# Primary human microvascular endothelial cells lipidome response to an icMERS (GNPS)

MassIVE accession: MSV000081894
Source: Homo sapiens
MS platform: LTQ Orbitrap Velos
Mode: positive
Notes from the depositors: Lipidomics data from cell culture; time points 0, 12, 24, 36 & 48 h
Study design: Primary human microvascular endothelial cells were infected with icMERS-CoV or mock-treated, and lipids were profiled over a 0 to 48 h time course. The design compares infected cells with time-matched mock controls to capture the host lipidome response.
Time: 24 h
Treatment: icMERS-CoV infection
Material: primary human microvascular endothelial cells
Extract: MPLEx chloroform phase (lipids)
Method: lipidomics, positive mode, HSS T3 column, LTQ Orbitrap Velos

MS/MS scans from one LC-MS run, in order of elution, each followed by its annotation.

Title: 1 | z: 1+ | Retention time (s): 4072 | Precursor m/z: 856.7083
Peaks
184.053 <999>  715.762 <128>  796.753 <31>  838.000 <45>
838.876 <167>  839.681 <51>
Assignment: Unknown.

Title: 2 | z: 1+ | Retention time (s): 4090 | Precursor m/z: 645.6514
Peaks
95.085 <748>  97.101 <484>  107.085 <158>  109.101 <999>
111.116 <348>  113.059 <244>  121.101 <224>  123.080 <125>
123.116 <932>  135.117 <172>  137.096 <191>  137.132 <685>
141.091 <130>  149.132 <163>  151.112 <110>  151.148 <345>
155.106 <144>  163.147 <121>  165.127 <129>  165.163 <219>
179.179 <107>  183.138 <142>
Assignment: Best ion formula, uncertain: C44H85O2+.
Peak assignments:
- 95.085 = C7H11+
- 97.101 = C7H13+
- 107.085 = C8H11+
- 109.101 = C8H13+
- 111.116 = C8H15+
- 113.059 = C6H9O2+
- 121.101 = C9H13+
- 123.080 = C8H11O+
- 123.116 = C9H15+
- 135.117 = C10H15+
- 137.096 = C9H13O+
- 137.132 = C10H17+
- 141.091 = C8H13O2+
- 149.132 = C11H17+
- 151.112 = C10H15O+
- 151.148 = C11H19+
- 155.106 = C9H15O2+
- 163.147 = C12H19+
- 165.127 = C11H17O+
- 165.163 = C12H21+
- 179.179 = C13H23+
- 183.138 = C11H19O2+

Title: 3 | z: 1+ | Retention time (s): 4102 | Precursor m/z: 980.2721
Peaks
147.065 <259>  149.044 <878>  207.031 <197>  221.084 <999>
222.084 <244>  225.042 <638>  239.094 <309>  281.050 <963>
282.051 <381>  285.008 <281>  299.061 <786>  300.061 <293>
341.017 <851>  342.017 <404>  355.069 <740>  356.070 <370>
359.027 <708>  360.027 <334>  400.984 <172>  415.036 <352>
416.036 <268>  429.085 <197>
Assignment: Unknown.

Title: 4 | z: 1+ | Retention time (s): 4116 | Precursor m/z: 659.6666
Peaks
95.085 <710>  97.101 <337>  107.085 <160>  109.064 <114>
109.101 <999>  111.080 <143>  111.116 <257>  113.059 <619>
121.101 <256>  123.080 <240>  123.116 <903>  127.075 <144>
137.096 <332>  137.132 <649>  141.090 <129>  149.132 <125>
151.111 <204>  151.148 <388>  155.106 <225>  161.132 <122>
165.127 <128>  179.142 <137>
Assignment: Best ion formula, uncertain: C45H87O2+. Another ion of the same compound would help confirm this.
Peak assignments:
- 95.085 = C7H11+
- 97.101 = C7H13+
- 107.085 = C8H11+
- 109.064 = C7H9O+
- 109.101 = C8H13+
- 111.080 = C7H11O+
- 111.116 = C8H15+
- 113.059 = C6H9O2+
- 121.101 = C9H13+
- 123.080 = C8H11O+
- 123.116 = C9H15+
- 127.075 = C7H11O2+
- 137.096 = C9H13O+
- 137.132 = C10H17+
- 141.090 = C8H13O2+
- 149.132 = C11H17+
- 151.111 = C10H15O+
- 151.148 = C11H19+
- 155.106 = C9H15O2+
- 161.132 = C12H17+
- 165.127 = C11H17O+
- 179.142 = C12H19O+

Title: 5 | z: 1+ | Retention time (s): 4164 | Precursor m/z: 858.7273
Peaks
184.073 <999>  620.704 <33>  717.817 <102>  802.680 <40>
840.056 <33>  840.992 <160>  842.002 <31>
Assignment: Lipid: PC O-42:1 (C50H100NO7P, [M+H]+).
Peak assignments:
- 184.073 = C5H15NO4P+

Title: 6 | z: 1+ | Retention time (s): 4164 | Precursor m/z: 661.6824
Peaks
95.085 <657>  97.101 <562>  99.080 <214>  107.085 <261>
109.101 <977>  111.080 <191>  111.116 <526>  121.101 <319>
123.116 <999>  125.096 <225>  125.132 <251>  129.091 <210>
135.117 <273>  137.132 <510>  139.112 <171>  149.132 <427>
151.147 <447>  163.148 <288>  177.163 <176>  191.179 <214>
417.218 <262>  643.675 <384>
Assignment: Level 4: C45H88O2 | [M+H]+.
Peak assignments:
- 95.085 = C7H11+
- 97.101 = C7H13+
- 99.080 = C6H11O+
- 107.085 = C8H11+
- 109.101 = C8H13+
- 111.080 = C7H11O+
- 111.116 = C8H15+
- 121.101 = C9H13+
- 123.116 = C9H15+
- 125.096 = C8H13O+
- 125.132 = C9H17+
- 129.091 = C7H13O2+
- 135.117 = C10H15+
- 137.132 = C10H17+
- 139.112 = C9H15O+
- 149.132 = C11H17+
- 151.147 = C11H19+
- 163.148 = C12H19+
- 177.163 = C13H21+
- 191.179 = C14H23+
- 643.675 = C45H87O+ (loss of H2O)

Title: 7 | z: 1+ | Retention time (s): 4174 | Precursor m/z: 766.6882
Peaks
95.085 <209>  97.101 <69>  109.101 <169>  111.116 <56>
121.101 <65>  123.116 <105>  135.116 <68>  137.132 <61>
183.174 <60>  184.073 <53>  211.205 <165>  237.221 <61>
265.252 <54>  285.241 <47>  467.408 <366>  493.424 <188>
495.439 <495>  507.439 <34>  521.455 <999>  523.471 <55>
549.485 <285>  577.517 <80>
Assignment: Lipid: TG 44:1 (C47H88O6, [M+NH4]+).
Peak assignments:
- 95.085 = C7H11+
- 97.101 = C7H13+
- 109.101 = C8H13+
- 111.116 = C8H15+
- 121.101 = C9H13+
- 123.116 = C9H15+
- 135.116 = C10H15+
- 137.132 = C10H17+
- 183.174 = C12H23O+
- 211.205 = C14H27O+
- 237.221 = C16H29O+
- 265.252 = C18H33O+
- 285.241 = C17H33O3+
- 467.408 = C29H55O4+
- 493.424 = C31H57O4+
- 495.439 = C31H59O4+
- 521.455 = C33H61O4+
- 523.471 = C33H63O4+
- 549.485 = C35H65O4+
- 577.517 = C37H69O4+ (loss of C10H23NO2)

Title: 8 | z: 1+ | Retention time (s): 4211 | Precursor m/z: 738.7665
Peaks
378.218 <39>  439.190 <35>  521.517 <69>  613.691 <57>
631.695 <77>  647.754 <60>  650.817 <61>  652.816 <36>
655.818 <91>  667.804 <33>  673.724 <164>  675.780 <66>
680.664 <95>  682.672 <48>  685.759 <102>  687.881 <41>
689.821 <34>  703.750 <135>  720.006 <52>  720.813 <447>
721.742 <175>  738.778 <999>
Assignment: Unassigned.

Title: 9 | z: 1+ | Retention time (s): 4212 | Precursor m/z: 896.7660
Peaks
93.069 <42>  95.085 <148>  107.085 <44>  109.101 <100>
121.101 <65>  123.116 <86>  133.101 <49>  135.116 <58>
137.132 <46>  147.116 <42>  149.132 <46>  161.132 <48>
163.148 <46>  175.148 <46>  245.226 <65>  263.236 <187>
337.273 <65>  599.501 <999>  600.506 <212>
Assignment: Level 3: TG 54:6 | C57H98O6 | [M+NH4]+.
Peak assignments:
- 93.069 = C7H9+
- 95.085 = C7H11+
- 107.085 = C8H11+
- 109.101 = C8H13+
- 121.101 = C9H13+
- 123.116 = C9H15+
- 133.101 = C10H13+
- 135.116 = C10H15+
- 137.132 = C10H17+
- 147.116 = C11H15+
- 149.132 = C11H17+
- 161.132 = C12H17+
- 163.148 = C12H19+
- 175.148 = C13H19+
- 245.226 = C18H29+
- 263.236 = C18H31O+
- 337.273 = C21H37O3+
- 599.501 = C39H67O4+

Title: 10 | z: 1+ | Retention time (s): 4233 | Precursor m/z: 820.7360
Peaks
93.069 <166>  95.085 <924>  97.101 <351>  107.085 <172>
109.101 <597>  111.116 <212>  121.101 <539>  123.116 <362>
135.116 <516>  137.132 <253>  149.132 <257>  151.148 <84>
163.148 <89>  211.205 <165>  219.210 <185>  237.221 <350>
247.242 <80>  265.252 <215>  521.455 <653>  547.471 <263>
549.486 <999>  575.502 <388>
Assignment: Level 3: TG 48:2 | C51H94O6 | [M+NH4]+.
Peak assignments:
- 93.069 = C7H9+
- 95.085 = C7H11+
- 97.101 = C7H13+
- 107.085 = C8H11+
- 109.101 = C8H13+
- 111.116 = C8H15+
- 121.101 = C9H13+
- 123.116 = C9H15+
- 135.116 = C10H15+
- 137.132 = C10H17+
- 149.132 = C11H17+
- 151.148 = C11H19+
- 163.148 = C12H19+
- 211.205 = C14H27O+
- 219.210 = C16H27+
- 237.221 = C16H29O+
- 247.242 = C18H31+
- 265.252 = C18H33O+
- 521.455 = C33H61O4+
- 547.471 = C35H63O4+
- 549.486 = C35H65O4+
- 575.502 = C37H67O4+

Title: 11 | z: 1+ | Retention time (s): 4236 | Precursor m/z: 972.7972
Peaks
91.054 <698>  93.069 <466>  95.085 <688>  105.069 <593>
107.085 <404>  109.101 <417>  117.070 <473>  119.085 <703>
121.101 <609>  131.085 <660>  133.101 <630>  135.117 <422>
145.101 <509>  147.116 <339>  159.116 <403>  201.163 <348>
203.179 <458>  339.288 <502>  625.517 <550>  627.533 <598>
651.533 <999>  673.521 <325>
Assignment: Lipid: TG 60:10 (C63H102O6, [M+NH4]+).
Peak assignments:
- 91.054 = C7H7+
- 93.069 = C7H9+
- 95.085 = C7H11+
- 105.069 = C8H9+
- 107.085 = C8H11+
- 109.101 = C8H13+
- 117.070 = C9H9+
- 119.085 = C9H11+
- 121.101 = C9H13+
- 131.085 = C10H11+
- 133.101 = C10H13+
- 135.117 = C10H15+
- 145.101 = C11H13+
- 147.116 = C11H15+
- 159.116 = C12H15+
- 201.163 = C15H21+
- 203.179 = C15H23+
- 339.288 = C21H39O3+
- 625.517 = C41H69O4+
- 627.533 = C41H71O4+
- 651.533 = C43H71O4+

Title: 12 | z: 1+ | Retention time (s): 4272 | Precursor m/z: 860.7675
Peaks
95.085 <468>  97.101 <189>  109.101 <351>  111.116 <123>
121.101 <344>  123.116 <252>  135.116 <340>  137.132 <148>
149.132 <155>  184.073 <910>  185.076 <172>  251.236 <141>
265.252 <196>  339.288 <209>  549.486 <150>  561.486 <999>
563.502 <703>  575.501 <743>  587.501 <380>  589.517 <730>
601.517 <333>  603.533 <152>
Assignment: Lipid: TG 51:3 (C54H98O6, [M+NH4]+). Sum composition; the individual chains are not resolved.
Peak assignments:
- 95.085 = C7H11+
- 97.101 = C7H13+
- 109.101 = C8H13+
- 111.116 = C8H15+
- 121.101 = C9H13+
- 123.116 = C9H15+
- 135.116 = C10H15+
- 137.132 = C10H17+
- 149.132 = C11H17+
- 251.236 = C17H31O+
- 265.252 = C18H33O+
- 339.288 = C21H39O3+
- 549.486 = C35H65O4+
- 561.486 = C36H65O4+
- 563.502 = C36H67O4+
- 575.501 = C37H67O4+
- 587.501 = C38H67O4+
- 589.517 = C38H69O4+
- 601.517 = C39H69O4+
- 603.533 = C39H71O4+

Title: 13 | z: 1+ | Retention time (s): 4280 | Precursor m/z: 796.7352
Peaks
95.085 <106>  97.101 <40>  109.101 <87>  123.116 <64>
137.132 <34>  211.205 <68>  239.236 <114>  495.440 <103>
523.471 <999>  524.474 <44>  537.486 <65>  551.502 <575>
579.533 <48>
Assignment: triacylglycerol; TG 46:0; C49H94O6; [M+NH4]+.
Peak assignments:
- 95.085 = C7H11+
- 109.101 = C8H13+
- 123.116 = C9H15+
- 211.205 = C14H27O+
- 239.236 = C16H31O+
- 495.440 = C31H59O4+
- 523.471 = C33H63O4+
- 537.486 = C34H65O4+
- 551.502 = C35H67O4+
- 579.533 = C37H71O4+

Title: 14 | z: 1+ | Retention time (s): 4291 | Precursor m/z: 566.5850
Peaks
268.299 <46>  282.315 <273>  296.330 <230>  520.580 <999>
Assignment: C37H76NO2+; most likely C37H75NO2 as [M+H]+. No structure assigned. Likely class: Carboxylic acids and derivatives.
Ranked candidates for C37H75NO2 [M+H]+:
- CCCCCCCCCCCCCCCCCCNC(CCCCCCCCCCCCCCCCC)C(=O)O (in silico) 0.09
- CCCCCCCCCCCCCCCCCCC(NCCCCCCCCCCCCCCCCC)C(=O)O (in silico) 0.06
- CCCCCCCCCCCCCCCCCCCC(NCCCCCCCCCCCCCCCC)C(=O)O (in silico) 0.03
- something else 0.82
Peak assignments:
- 268.299 = C18H38N+
- 282.315 = C19H40N+
- 296.330 = C20H42N+
- 520.580 = C36H74N+ (loss of CH2O2)

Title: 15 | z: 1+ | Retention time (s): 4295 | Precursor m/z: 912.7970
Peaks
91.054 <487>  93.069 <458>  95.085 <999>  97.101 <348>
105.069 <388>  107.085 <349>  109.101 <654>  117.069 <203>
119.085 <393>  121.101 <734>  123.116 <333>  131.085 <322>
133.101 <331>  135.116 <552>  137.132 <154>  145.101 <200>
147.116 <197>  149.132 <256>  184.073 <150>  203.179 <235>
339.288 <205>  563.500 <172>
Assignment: C58H106NO6+; most likely C58H102O6 as [M+NH4]+. No structure assigned. Likely class: Glycerolipids.
Peak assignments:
- 91.054 = C7H7+
- 93.069 = C7H9+
- 95.085 = C7H11+
- 97.101 = C7H13+
- 105.069 = C8H9+
- 107.085 = C8H11+
- 109.101 = C8H13+
- 117.069 = C9H9+
- 119.085 = C9H11+
- 121.101 = C9H13+
- 123.116 = C9H15+
- 131.085 = C10H11+
- 133.101 = C10H13+
- 135.116 = C10H15+
- 137.132 = C10H17+
- 145.101 = C11H13+
- 147.116 = C11H15+
- 149.132 = C11H17+
- 184.073 = C9H12O4+•
- 203.179 = C15H23+
- 339.288 = C21H39O3+
- 563.500 = C36H67O4+

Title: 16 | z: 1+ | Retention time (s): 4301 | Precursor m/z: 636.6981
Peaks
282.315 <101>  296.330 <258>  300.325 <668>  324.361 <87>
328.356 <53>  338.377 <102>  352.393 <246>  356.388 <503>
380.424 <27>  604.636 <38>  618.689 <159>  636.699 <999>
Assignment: Best ion formula, uncertain: C43H90NO+.
Peak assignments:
- 282.315 = C19H40N+
- 296.330 = C20H42N+
- 300.325 = C19H42NO+
- 324.361 = C22H46N+
- 328.356 = C21H46NO+
- 338.377 = C23H48N+
- 352.393 = C24H50N+
- 356.388 = C23H50NO+
- 380.424 = C26H54N+
- 618.689 = C43H88N+ (loss of H2O)
- 636.699 = C43H90NO+ (precursor)

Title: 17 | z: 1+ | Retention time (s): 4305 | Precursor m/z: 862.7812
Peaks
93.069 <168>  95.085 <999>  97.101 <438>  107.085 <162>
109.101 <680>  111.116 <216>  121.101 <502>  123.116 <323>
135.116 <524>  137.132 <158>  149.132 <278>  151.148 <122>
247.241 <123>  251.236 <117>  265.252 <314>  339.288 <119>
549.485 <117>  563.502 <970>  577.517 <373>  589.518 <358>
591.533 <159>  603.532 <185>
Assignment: Lipid: TG 51:2 (C54H100O6, [M+NH4]+).
Peak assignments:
- 93.069 = C7H9+
- 95.085 = C7H11+
- 97.101 = C7H13+
- 107.085 = C8H11+
- 109.101 = C8H13+
- 111.116 = C8H15+
- 121.101 = C9H13+
- 123.116 = C9H15+
- 135.116 = C10H15+
- 137.132 = C10H17+
- 149.132 = C11H17+
- 151.148 = C11H19+
- 247.241 = C18H31+
- 251.236 = C17H31O+
- 265.252 = C18H33O+
- 339.288 = C21H39O3+
- 549.485 = C35H65O4+
- 563.502 = C36H67O4+
- 577.517 = C37H69O4+
- 589.518 = C38H69O4+
- 591.533 = C38H71O4+
- 603.532 = C39H71O4+

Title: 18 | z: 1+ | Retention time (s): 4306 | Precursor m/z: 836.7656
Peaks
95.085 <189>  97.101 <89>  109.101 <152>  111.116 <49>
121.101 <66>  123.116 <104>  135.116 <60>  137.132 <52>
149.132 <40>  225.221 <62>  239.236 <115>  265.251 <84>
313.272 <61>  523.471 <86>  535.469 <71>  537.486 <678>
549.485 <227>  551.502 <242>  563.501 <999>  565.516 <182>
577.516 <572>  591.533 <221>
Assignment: Level 3: TG 49:1 | C52H98O6 | [M+NH4]+.
Peak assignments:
- 95.085 = C7H11+
- 97.101 = C7H13+
- 109.101 = C8H13+
- 111.116 = C8H15+
- 121.101 = C9H13+
- 123.116 = C9H15+
- 135.116 = C10H15+
- 137.132 = C10H17+
- 225.221 = C15H29O+
- 239.236 = C16H31O+
- 265.251 = C18H33O+
- 313.272 = C19H37O3+
- 523.471 = C33H63O4+
- 535.469 = C34H63O4+
- 537.486 = C34H65O4+
- 549.485 = C35H65O4+
- 551.502 = C35H67O4+
- 563.501 = C36H67O4+
- 565.516 = C36H69O4+
- 577.516 = C37H69O4+
- 591.533 = C38H71O4+

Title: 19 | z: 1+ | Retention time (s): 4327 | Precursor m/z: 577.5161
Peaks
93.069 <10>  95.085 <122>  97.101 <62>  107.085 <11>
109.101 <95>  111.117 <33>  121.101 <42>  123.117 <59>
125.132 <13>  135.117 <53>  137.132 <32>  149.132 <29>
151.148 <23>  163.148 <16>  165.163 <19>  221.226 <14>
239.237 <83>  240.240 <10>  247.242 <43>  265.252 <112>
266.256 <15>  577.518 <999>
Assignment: Ion formula C37H69O4+; adduct and structure open.
Peak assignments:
- 93.069 = C7H9+
- 95.085 = C7H11+
- 97.101 = C7H13+
- 107.085 = C8H11+
- 109.101 = C8H13+
- 111.117 = C8H15+
- 121.101 = C9H13+
- 123.117 = C9H15+
- 125.132 = C9H17+
- 135.117 = C10H15+
- 137.132 = C10H17+
- 149.132 = C11H17+
- 151.148 = C11H19+
- 163.148 = C12H19+
- 165.163 = C12H21+
- 221.226 = C16H29+
- 239.237 = C16H31O+
- 247.242 = C18H31+
- 265.252 = C18H33O+
- 577.518 = C37H69O4+ (precursor)

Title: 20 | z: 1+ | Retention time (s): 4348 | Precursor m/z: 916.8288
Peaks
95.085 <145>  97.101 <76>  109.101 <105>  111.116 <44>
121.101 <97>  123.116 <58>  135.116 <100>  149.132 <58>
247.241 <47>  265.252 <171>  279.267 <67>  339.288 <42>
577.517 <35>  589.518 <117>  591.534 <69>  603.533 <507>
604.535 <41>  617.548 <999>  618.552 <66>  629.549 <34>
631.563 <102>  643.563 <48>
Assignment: [M+NH4]+ of TG 55:3, C58H106O6 (rule-based lipid annotation).
Peak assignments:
- 95.085 = C7H11+
- 97.101 = C7H13+
- 109.101 = C8H13+
- 111.116 = C8H15+
- 121.101 = C9H13+
- 123.116 = C9H15+
- 135.116 = C10H15+
- 149.132 = C11H17+
- 247.241 = C18H31+
- 265.252 = C18H33O+
- 279.267 = C19H35O+
- 339.288 = C21H39O3+
- 589.518 = C38H69O4+
- 591.534 = C38H71O4+
- 603.533 = C39H71O4+
- 617.548 = C40H73O4+
- 631.563 = C41H75O4+
- 643.563 = C42H75O4+

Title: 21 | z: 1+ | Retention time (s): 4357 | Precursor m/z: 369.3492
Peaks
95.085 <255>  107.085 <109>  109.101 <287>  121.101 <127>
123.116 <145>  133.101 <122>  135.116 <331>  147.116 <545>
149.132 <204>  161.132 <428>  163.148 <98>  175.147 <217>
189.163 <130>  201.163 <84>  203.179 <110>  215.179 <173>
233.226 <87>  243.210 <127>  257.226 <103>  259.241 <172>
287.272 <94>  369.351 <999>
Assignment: Ion formula C27H45+; adduct and structure open. Likely class: Steroids and steroid derivatives.
Peak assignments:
- 95.085 = C7H11+
- 107.085 = C8H11+
- 109.101 = C8H13+
- 121.101 = C9H13+
- 123.116 = C9H15+
- 133.101 = C10H13+
- 135.116 = C10H15+
- 147.116 = C11H15+
- 149.132 = C11H17+
- 161.132 = C12H17+
- 163.148 = C12H19+
- 175.147 = C13H19+ (loss of C14H26)
- 189.163 = C14H21+ (loss of C13H24)
- 201.163 = C15H21+ (loss of C12H24)
- 203.179 = C15H23+ (loss of C12H22)
- 215.179 = C16H23+ (loss of C11H22)
- 233.226 = C17H29+ (loss of C10H16)
- 243.210 = C18H27+ (loss of C9H18)
- 257.226 = C19H29+ (loss of C8H16)
- 259.241 = C19H31+ (loss of C8H14)
- 287.272 = C21H35+ (loss of C6H10)
- 369.351 = C27H45+ (precursor)

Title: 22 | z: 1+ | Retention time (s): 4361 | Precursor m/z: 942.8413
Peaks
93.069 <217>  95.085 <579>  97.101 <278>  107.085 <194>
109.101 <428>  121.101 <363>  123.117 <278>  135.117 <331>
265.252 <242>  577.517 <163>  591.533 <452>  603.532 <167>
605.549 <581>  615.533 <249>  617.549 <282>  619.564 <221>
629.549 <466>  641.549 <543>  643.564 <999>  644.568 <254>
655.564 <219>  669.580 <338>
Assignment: Level 3: TG 57:4 | C60H108O6 | [M+NH4]+. Only the total of carbons and double bonds is known.
Peak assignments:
- 93.069 = C7H9+
- 95.085 = C7H11+
- 97.101 = C7H13+
- 107.085 = C8H11+
- 109.101 = C8H13+
- 121.101 = C9H13+
- 123.117 = C9H15+
- 135.117 = C10H15+
- 265.252 = C18H33O+
- 577.517 = C37H69O4+
- 591.533 = C38H71O4+
- 603.532 = C39H71O4+
- 605.549 = C39H73O4+
- 615.533 = C40H71O4+
- 617.549 = C40H73O4+
- 619.564 = C40H75O4+
- 629.549 = C41H73O4+
- 641.549 = C42H73O4+
- 643.564 = C42H75O4+
- 655.564 = C43H75O4+
- 669.580 = C44H77O4+

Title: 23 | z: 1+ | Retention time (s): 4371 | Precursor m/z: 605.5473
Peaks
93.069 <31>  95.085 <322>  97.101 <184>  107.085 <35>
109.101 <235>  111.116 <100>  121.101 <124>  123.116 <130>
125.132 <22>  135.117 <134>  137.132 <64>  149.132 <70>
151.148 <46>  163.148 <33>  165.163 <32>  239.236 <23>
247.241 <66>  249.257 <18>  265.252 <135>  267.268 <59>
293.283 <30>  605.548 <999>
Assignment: Ion formula C39H73O4+; adduct and structure open.
Peak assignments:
- 93.069 = C7H9+
- 95.085 = C7H11+
- 97.101 = C7H13+
- 107.085 = C8H11+
- 109.101 = C8H13+
- 111.116 = C8H15+
- 121.101 = C9H13+
- 123.116 = C9H15+
- 125.132 = C9H17+
- 135.117 = C10H15+
- 137.132 = C10H17+
- 149.132 = C11H17+
- 151.148 = C11H19+
- 163.148 = C12H19+
- 165.163 = C12H21+
- 239.236 = C16H31O+
- 247.241 = C18H31+
- 249.257 = C18H33+
- 265.252 = C18H33O+
- 267.268 = C18H35O+
- 293.283 = C20H37O+
- 605.548 = C39H73O4+ (precursor)

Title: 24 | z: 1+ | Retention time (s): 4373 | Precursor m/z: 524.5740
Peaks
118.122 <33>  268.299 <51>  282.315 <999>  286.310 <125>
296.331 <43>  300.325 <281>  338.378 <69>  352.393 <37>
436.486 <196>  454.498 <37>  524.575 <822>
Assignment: C35H74NO+; most likely C35H74NO as [M]+. No structure assigned. Likely class: Organonitrogen compounds.
Peak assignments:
- 268.299 = C18H38N+
- 282.315 = C19H40N+
- 286.310 = C18H40NO+
- 296.331 = C20H42N+
- 300.325 = C19H42NO+
- 338.378 = C23H48N+ (loss of C12H26O)
- 436.486 = C30H62N+ (loss of C5H12O)
- 524.575 = C35H74NO+ (precursor)

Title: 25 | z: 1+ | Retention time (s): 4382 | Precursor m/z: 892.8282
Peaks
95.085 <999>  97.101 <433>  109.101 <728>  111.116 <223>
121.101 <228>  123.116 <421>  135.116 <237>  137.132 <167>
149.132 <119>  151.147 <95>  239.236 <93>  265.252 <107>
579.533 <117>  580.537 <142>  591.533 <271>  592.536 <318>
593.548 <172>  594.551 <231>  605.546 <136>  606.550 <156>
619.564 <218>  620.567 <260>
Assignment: [M+NH4]+ of TG 53:1, C56H106O6 (rule-based lipid annotation).
Peak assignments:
- 95.085 = C7H11+
- 97.101 = C7H13+
- 109.101 = C8H13+
- 111.116 = C8H15+
- 121.101 = C9H13+
- 123.116 = C9H15+
- 135.116 = C10H15+
- 137.132 = C10H17+
- 149.132 = C11H17+
- 151.147 = C11H19+
- 239.236 = C16H31O+
- 265.252 = C18H33O+
- 579.533 = C37H71O4+
- 591.533 = C38H71O4+
- 593.548 = C38H73O4+
- 619.564 = C40H75O4+
